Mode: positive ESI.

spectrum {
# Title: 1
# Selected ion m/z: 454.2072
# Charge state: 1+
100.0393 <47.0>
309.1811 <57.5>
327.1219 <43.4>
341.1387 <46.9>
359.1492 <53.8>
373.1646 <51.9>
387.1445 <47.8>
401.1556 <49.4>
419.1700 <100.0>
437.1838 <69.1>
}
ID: Composition C22H32NO9+; not identified further. Confidence 1.00. RT 6.2 min.
Annotated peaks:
419.1700 C22H27O8+ (loss of H2O + NH3)
387.1445 C21H23O7+ (loss of CH9NO2)
373.1646 C21H25O6+ (loss of CH7NO3)
359.1492 C20H23O6+ (loss of C2H9NO3)
341.1387 C20H21O5+
327.1219 C19H19O5+

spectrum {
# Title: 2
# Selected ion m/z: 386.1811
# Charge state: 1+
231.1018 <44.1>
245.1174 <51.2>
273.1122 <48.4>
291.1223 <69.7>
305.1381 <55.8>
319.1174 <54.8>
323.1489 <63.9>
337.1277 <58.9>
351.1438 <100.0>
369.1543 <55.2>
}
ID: Composition C18H28NO8+; not identified further. Confidence 1.00. RT 6.2 min.
Annotated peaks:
369.1543 C18H25O8+ (loss of NH3)
351.1438 C18H23O7+ (loss of H2O + NH3)
337.1277 C17H21O7+ (loss of CH7NO)
323.1489 C17H23O6+ (loss of CH5NO2)
319.1174 C17H19O6+ (loss of CH9NO2)
305.1381 C17H21O5+ (loss of CH7NO3)
291.1223 C16H19O5+ (loss of C2H9NO3)
273.1122 C16H17O4+
245.1174 C15H17O3+

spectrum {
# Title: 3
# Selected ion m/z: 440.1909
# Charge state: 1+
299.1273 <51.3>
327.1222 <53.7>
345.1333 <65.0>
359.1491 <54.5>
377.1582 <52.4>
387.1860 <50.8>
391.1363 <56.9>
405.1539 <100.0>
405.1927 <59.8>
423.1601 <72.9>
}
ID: Ion C21H30NO9+, likely [M+NH4]+ of C21H26O9; structure open. Confidence 0.97. RT 6.2 min.
Annotated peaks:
405.1539 C21H25O8+ (loss of H2O + NH3)
377.1582 C20H25O7+ (loss of CH5NO2)
359.1491 C20H23O6+ (loss of CH7NO3)
345.1333 C19H21O6+ (loss of C2H9NO3)
327.1222 C19H19O5+
299.1273 C18H19O4+

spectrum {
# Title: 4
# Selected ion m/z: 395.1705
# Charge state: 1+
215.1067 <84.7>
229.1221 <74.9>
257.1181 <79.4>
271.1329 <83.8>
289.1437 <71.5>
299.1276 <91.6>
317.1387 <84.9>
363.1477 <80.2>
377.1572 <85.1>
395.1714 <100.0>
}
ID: Ion C20H27O8+, likely [M+H]+ of C20H26O8; structure open. Confidence 0.97. RT 6.2 min.
Annotated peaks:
395.1714 C20H27O8+ precursor
377.1572 C20H25O7+ (loss of H2O)
317.1387 C18H21O5+ (loss of C2H6O3)
299.1276 C18H19O4+ (loss of C2H8O4)
289.1437 C17H21O4+
271.1329 C17H19O3+
257.1181 C16H17O3+
229.1221 C15H17O2+
215.1067 C14H15O2+

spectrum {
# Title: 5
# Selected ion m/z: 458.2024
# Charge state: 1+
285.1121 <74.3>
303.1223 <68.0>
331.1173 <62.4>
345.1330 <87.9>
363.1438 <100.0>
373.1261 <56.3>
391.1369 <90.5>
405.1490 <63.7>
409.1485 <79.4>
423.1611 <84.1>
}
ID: Ion C21H32NO10+, likely [M+NH4]+ of C21H28O10; structure open. Confidence 0.96. RT 6.2 min.
Annotated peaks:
409.1485 C20H25O9+ (loss of CH7NO)
391.1369 C20H23O8+ (loss of CH9NO2)
373.1261 C20H21O7+ (loss of CH11NO3)
363.1438 C19H23O7+ (loss of C2H9NO3)
345.1330 C19H21O6+
331.1173 C18H19O6+

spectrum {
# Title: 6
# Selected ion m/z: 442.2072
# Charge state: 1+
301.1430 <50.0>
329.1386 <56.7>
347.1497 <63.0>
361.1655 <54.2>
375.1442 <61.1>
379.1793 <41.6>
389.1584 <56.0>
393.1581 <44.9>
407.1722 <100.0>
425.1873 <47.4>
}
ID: Ion C21H32NO9+, likely [M+NH4]+ of C21H28O9; structure open. Confidence 0.98. RT 6.2 min.
Annotated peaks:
407.1722 C21H27O8+ (loss of H2O + NH3)
389.1584 C21H25O7+ (loss of 2 H2O + NH3)
375.1442 C20H23O7+ (loss of CH9NO2)
361.1655 C20H25O6+ (loss of CH7NO3)
347.1497 C19H23O6+ (loss of C2H9NO3)
329.1386 C19H21O5+
301.1430 C18H21O4+

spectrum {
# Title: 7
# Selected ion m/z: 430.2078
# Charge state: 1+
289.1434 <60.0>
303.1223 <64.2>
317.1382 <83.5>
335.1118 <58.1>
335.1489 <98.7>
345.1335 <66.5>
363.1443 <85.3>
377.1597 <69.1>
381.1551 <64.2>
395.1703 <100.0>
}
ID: Ion C20H32NO9+, likely [M+NH4]+ of C20H28O9; structure open. Confidence 0.99. RT 6.2 min.
Annotated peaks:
395.1703 C20H27O8+ (loss of H2O + NH3)
381.1551 C19H25O8+ (loss of CH7NO)
377.1597 C20H25O7+ (loss of 2 H2O + NH3)
363.1443 C19H23O7+ (loss of CH9NO2)
345.1335 C19H21O6+ (loss of CH11NO3)
335.1489 C18H23O6+ (loss of C2H9NO3)
335.1118 C17H19O7+ (loss of C3H13NO2)
317.1382 C18H21O5+
303.1223 C17H19O5+
289.1434 C17H21O4+

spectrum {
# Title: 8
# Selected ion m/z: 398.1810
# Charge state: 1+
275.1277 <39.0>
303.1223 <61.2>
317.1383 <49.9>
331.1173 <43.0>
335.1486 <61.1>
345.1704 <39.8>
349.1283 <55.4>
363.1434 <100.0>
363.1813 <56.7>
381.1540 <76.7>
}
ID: Composition C19H28NO8+; not identified further. Confidence 1.00. RT 6.3 min.
Annotated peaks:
381.1540 C19H25O8+ (loss of NH3)
363.1434 C19H23O7+ (loss of H2O + NH3)
349.1283 C18H21O7+ (loss of CH7NO)
335.1486 C18H23O6+ (loss of CH5NO2)
331.1173 C18H19O6+ (loss of CH9NO2)
317.1383 C18H21O5+ (loss of CH7NO3)
303.1223 C17H19O5+ (loss of C2H9NO3)
275.1277 C16H19O4+

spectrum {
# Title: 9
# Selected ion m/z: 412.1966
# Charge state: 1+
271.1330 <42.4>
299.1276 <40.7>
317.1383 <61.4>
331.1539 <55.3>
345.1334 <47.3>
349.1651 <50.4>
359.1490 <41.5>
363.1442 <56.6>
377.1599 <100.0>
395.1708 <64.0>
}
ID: Ion C20H30NO8+, likely [M+NH4]+ of C20H26O8; structure open. Confidence 0.97. RT 6.3 min.
Annotated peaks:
395.1708 C20H27O8+ (loss of NH3)
377.1599 C20H25O7+ (loss of H2O + NH3)
363.1442 C19H23O7+ (loss of CH7NO)
359.1490 C20H23O6+ (loss of 2 H2O + NH3)
349.1651 C19H25O6+ (loss of CH5NO2)
345.1334 C19H21O6+ (loss of CH9NO2)
331.1539 C19H23O5+ (loss of CH7NO3)
317.1383 C18H21O5+ (loss of C2H9NO3)
299.1276 C18H19O4+
271.1330 C17H19O3+

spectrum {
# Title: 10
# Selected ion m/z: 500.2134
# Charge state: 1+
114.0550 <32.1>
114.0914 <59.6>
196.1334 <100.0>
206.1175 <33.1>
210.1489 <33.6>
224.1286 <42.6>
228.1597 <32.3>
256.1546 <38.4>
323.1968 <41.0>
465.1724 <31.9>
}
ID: Composition C23H34NO11+; not identified further. Confidence 0.97. RT 6.3 min.
Annotated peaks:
256.1546 C13H22NO4+
228.1597 C12H22NO3+
224.1286 C12H18NO3+
210.1489 C12H20NO2+
206.1175 C12H16NO2+
196.1334 C11H18NO2+

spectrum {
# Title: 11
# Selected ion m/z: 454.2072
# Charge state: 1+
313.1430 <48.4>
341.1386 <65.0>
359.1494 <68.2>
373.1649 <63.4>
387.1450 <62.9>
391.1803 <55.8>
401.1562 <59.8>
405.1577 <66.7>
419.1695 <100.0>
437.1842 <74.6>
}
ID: Ion C22H32NO9+, likely [M+NH4]+ of C22H28O9; structure open. Confidence 0.97. RT 6.3 min.
Annotated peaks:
419.1695 C22H27O8+ (loss of H2O + NH3)
387.1450 C21H23O7+ (loss of CH9NO2)
373.1649 C21H25O6+ (loss of CH7NO3)
359.1494 C20H23O6+ (loss of C2H9NO3)
341.1386 C20H21O5+
313.1430 C19H21O4+

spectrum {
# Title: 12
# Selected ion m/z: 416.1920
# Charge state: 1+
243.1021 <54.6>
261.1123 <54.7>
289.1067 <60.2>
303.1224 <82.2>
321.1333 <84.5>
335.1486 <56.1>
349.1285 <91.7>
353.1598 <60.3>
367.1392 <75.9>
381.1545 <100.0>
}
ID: Composition C19H30NO9+; not identified further. Confidence 1.00. RT 6.3 min.
Annotated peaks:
381.1545 C19H25O8+ (loss of H2O + NH3)
367.1392 C18H23O8+ (loss of CH7NO)
353.1598 C18H25O7+ (loss of CH5NO2)
349.1285 C18H21O7+ (loss of CH9NO2)
335.1486 C18H23O6+ (loss of CH7NO3)
321.1333 C17H21O6+ (loss of C2H9NO3)
303.1224 C17H19O5+
289.1067 C16H17O5+

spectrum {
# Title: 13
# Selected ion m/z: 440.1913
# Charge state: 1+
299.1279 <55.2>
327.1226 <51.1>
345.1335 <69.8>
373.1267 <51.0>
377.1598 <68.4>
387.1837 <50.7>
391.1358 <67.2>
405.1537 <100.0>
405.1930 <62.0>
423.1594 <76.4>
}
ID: Composition C21H30NO9+; not identified further. Confidence 1.00. RT 6.3 min.
Annotated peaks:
405.1537 C21H25O8+ (loss of H2O + NH3)
377.1598 C20H25O7+ (loss of CH5NO2)
373.1267 C20H21O7+ (loss of CH9NO2)
345.1335 C19H21O6+ (loss of C2H9NO3)
327.1226 C19H19O5+
299.1279 C18H19O4+

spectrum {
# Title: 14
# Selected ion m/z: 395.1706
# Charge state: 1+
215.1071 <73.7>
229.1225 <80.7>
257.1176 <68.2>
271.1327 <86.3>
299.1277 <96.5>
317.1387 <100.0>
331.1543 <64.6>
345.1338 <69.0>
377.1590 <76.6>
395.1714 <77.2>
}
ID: Ion C20H27O8+, likely [M+H]+ of C20H26O8; structure open. Confidence 0.96. RT 6.3 min.
Annotated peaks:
395.1714 C20H27O8+ precursor
377.1590 C20H25O7+ (loss of H2O)
345.1338 C19H21O6+ (loss of CH6O2)
331.1543 C19H23O5+ (loss of CH2O2 + H2O)
317.1387 C18H21O5+ (loss of C2H6O3)
299.1277 C18H19O4+ (loss of C2H8O4)
271.1327 C17H19O3+
257.1176 C16H17O3+
229.1225 C15H17O2+
215.1071 C14H15O2+

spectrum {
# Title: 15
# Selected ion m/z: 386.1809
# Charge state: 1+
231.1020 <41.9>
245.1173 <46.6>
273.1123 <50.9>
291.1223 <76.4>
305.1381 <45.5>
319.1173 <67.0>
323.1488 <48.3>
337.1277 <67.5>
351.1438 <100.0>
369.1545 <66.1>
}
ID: Ion C18H28NO8+, likely [M+NH4]+ of C18H24O8; structure open. Confidence 0.99. RT 6.3 min.
Annotated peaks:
369.1545 C18H25O8+ (loss of NH3)
351.1438 C18H23O7+ (loss of H2O + NH3)
337.1277 C17H21O7+ (loss of CH7NO)
323.1488 C17H23O6+ (loss of CH5NO2)
319.1173 C17H19O6+ (loss of CH9NO2)
305.1381 C17H21O5+ (loss of CH7NO3)
291.1223 C16H19O5+ (loss of C2H9NO3)
273.1123 C16H17O4+
245.1173 C15H17O3+

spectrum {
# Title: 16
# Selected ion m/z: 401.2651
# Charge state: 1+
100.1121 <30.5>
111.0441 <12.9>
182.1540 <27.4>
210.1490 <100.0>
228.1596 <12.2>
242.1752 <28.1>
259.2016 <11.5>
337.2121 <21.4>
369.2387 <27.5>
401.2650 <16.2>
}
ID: Composition C20H37N2O6+; not identified further. Confidence 1.00. RT 6.3 min.
Annotated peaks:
401.2650 C20H37N2O6+ precursor
369.2387 C19H33N2O5+ (loss of CH4O)
337.2121 C18H29N2O4+ (loss of C2H8O2)
259.2016 C13H27N2O3+
242.1752 C13H24NO3+
228.1596 C12H22NO3+
210.1490 C12H20NO2+
182.1540 C11H20NO+
111.0441 C6H7O2+
100.1121 C6H14N+

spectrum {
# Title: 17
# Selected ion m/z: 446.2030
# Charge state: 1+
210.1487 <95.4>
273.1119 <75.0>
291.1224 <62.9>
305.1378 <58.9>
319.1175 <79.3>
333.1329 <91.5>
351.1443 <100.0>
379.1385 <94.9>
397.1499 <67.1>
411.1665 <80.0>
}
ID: Composition C20H32NO10+; not identified further. Confidence 0.97. RT 6.3 min.
Annotated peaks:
411.1665 C20H27O9+ (loss of H2O + NH3)
397.1499 C19H25O9+ (loss of CH7NO)
379.1385 C19H23O8+ (loss of CH9NO2)
351.1443 C18H23O7+ (loss of C2H9NO3)
333.1329 C18H21O6+
319.1175 C17H19O6+
305.1378 C17H21O5+
210.1487 C12H20NO2+

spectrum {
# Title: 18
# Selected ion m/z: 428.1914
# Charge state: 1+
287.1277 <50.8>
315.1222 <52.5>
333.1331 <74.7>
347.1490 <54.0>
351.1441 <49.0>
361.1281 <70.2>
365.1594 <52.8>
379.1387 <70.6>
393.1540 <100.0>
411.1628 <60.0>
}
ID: Ion C20H30NO9+, likely [M+NH4]+ of C20H26O9; structure open. Confidence 0.96. RT 6.3 min.
Annotated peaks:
411.1628 C20H27O9+ (loss of NH3)
393.1540 C20H25O8+ (loss of H2O + NH3)
379.1387 C19H23O8+ (loss of CH7NO)
365.1594 C19H25O7+ (loss of CH5NO2)
361.1281 C19H21O7+ (loss of CH9NO2)
351.1441 C18H23O7+ (loss of C2H7NO2)
347.1490 C19H23O6+ (loss of CH7NO3)
333.1331 C18H21O6+ (loss of C2H9NO3)
315.1222 C18H19O5+
287.1277 C17H19O4+

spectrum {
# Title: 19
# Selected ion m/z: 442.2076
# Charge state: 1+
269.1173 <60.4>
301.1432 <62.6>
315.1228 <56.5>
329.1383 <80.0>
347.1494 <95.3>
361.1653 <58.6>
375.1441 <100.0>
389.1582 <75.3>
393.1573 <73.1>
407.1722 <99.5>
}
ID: Composition C21H32NO9+; not identified further. Confidence 1.00. RT 6.3 min.
Annotated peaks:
407.1722 C21H27O8+ (loss of H2O + NH3)
389.1582 C21H25O7+ (loss of 2 H2O + NH3)
375.1441 C20H23O7+ (loss of CH9NO2)
361.1653 C20H25O6+ (loss of CH7NO3)
347.1494 C19H23O6+ (loss of C2H9NO3)
329.1383 C19H21O5+
315.1228 C18H19O5+
301.1432 C18H21O4+

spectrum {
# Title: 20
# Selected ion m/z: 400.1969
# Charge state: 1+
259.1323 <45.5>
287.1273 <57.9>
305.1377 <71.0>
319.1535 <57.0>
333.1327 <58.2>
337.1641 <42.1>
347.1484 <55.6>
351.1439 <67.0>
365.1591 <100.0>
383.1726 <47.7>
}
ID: Ion C19H30NO8+, likely [M+NH4]+ of C19H26O8; structure open. Confidence 0.99. RT 6.3 min.
Annotated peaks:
365.1591 C19H25O7+ (loss of H2O + NH3)
351.1439 C18H23O7+ (loss of CH7NO)
347.1484 C19H23O6+ (loss of 2 H2O + NH3)
337.1641 C18H25O6+ (loss of CH5NO2)
333.1327 C18H21O6+ (loss of CH9NO2)
319.1535 C18H23O5+ (loss of CH7NO3)
305.1377 C17H21O5+ (loss of C2H9NO3)
287.1273 C17H19O4+
259.1323 C16H19O3+

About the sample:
Source given for the study: environmental samples
Mass spectrometer: Q Exactive
This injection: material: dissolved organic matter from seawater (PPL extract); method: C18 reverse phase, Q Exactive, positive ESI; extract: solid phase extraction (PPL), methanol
Dataset: Lab ETNP 2017 and 2018
Accession: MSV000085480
